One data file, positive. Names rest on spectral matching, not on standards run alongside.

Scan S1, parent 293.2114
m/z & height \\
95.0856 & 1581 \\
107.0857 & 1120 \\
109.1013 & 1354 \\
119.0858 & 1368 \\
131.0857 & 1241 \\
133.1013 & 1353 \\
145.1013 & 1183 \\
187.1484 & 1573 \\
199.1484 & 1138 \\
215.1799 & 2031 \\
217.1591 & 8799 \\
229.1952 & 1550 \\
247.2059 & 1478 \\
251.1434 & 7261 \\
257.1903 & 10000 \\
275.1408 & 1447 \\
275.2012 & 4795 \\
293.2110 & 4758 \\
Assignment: Composition C18H29O3+; not identified further. Estimated probability 1.00. RT 604 s.

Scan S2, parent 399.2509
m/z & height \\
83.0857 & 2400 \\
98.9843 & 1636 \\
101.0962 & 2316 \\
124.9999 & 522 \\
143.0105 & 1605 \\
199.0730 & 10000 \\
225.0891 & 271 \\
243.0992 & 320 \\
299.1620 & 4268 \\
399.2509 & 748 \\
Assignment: Peaks explained: 299.1620 C12H28O6P+, 199.0730 C6H16O5P+, 143.0105 C2H8O5P+, 101.0962 C6H13O+, 98.9843 H4O4P+, 83.0857 C6H11+. Level 2: Tri(butoxyethyl)phosphate | C18H39O7P | [M+H]+ | P(=O)(OCCOCCCC)(OCCOCCCC)OCCOCCCC Isomers are not excluded. RT 631 s.

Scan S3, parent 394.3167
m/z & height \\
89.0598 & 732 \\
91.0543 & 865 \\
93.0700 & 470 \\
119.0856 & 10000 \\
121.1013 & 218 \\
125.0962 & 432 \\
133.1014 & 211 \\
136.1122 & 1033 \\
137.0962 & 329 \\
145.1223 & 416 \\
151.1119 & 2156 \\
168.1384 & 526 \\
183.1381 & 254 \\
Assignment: Fragments: 151.1119 C10H15O+, 119.0856 C9H11+, 91.0543 C7H7+, 89.0598 C4H9O2+. Formula C20H40O6 ([M+NH4]+), rings plus double bonds: 1. No structure assigned. RT 630 s.

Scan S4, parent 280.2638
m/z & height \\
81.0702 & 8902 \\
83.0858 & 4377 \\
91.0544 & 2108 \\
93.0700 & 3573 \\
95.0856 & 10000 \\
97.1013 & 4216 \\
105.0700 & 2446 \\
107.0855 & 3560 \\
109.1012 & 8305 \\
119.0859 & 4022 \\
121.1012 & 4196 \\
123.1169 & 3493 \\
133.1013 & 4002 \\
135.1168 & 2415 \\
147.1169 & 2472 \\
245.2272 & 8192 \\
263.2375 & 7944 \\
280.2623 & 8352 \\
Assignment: Composition C18H34NO+; not identified further. Estimated probability 0.99. RT 631 s.

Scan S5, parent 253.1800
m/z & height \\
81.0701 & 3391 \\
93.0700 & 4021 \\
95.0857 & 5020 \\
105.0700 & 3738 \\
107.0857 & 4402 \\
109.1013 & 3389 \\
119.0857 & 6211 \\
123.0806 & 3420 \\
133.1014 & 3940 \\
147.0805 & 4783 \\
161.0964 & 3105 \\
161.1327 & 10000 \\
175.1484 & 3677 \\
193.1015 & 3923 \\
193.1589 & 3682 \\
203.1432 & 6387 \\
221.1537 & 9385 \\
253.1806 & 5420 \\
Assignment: Composition C15H25O3+; not identified further. Estimated probability 1.00. RT 619 s.

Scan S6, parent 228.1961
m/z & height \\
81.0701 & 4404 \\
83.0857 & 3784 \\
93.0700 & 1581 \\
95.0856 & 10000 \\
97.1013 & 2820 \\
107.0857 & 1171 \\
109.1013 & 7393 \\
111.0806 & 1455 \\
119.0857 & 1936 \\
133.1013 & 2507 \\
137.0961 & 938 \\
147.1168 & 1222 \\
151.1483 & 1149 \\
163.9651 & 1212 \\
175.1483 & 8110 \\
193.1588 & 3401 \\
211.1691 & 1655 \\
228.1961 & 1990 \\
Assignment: Composition C13H26NO2+; not identified further. Likely class: Fatty Acyls. Estimated probability 1.00. RT 614 s.

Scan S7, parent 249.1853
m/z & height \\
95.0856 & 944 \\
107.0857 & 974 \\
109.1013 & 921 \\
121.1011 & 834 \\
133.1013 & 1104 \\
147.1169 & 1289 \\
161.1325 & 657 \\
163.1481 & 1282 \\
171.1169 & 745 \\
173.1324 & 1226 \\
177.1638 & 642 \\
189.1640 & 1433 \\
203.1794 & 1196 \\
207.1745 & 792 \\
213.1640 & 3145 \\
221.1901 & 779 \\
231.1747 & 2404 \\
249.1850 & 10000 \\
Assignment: Main product ions: 231.1747 C16H23O+, 213.1640 C16H21+, 189.1640 C14H21+. Composition C16H25O2+; not identified further. Estimated probability 1.00. RT 605 s.

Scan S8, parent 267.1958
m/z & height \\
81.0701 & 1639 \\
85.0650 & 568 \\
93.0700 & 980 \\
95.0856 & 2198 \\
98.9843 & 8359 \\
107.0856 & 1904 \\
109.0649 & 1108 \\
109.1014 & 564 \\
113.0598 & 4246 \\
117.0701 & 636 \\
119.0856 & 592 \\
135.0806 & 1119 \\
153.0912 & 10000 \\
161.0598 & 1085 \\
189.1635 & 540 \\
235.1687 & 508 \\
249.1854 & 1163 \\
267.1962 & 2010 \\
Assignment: Composition C16H27O3+; not identified further. Estimated probability 0.98. RT 624 s.

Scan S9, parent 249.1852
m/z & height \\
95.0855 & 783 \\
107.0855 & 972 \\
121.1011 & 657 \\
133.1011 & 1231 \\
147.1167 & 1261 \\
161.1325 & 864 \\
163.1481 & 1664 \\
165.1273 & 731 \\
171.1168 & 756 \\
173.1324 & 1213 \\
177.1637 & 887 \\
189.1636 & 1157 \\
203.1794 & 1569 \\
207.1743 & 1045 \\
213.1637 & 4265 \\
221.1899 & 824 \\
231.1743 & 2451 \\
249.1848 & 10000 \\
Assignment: Fragments: 231.1743 C16H23O+, 213.1637 C16H21+, 203.1794 C15H23+, 163.1481 C12H19+, 147.1167 C11H15+, 133.1011 C10H13+. Composition C16H25O2+; not identified further. Estimated probability 1.00. RT 599 s.

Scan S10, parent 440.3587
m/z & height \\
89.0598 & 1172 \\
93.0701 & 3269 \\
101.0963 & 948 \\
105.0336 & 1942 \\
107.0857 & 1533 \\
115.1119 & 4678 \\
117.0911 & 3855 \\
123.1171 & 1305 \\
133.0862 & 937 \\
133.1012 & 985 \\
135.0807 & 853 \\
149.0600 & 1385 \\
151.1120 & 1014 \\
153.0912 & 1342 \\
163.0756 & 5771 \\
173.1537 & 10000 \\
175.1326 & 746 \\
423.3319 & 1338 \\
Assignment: Main product ions: 173.1537 C10H21O2+, 163.0756 C10H11O2+, 117.0911 C6H13O2+, 115.1119 C7H15O+, 105.0336 C7H5O+, 93.0701 C7H9+. C22H50NO7+; most likely C22H46O7 as [M+NH4]+. No structure assigned. Likely class: Organooxygen compounds. Estimated probability 0.94. RT 608 s.
Chance of each structure for C22H46O7 [M+NH4]+: CCCCOCC(C)OCC(C)OCC(C)OCC(C)OCC(C)OCC(C)O, p=24%; CCCCOC(C)COC(C)COC(C)COC(C)COC(C)COC(C)CO, p=7%; not listed, p=69%

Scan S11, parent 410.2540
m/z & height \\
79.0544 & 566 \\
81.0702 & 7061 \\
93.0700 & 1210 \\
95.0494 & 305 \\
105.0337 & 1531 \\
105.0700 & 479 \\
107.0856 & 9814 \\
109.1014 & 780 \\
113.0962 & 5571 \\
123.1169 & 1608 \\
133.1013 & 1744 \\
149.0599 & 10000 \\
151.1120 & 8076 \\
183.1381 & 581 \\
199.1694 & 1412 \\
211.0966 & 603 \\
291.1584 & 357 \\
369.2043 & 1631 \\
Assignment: Assigned ions: 151.1120 C10H15O+, 149.0599 C9H9O2+, 107.0856 C8H11+. C22H36NO6+; most likely C22H32O6 as [M+NH4]+. No structure assigned. Estimated probability 0.95. RT 600 s.

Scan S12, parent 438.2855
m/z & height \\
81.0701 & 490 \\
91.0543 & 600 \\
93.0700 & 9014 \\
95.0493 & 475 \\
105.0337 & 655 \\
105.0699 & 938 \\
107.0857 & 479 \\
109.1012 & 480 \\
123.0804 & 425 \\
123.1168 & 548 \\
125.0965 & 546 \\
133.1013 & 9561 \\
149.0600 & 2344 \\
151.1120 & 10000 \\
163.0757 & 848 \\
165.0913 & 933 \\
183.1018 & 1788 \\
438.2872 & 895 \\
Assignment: Composition C24H40NO6+; not identified further. Estimated probability 1.00. RT 605 s.

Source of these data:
Source given for the study: environmental samples
MS platform: Q Exactive
Material: reef water dissolved organic matter
Setting: coral reef
Study: Moorea2021 Diel PearlJam Recharge
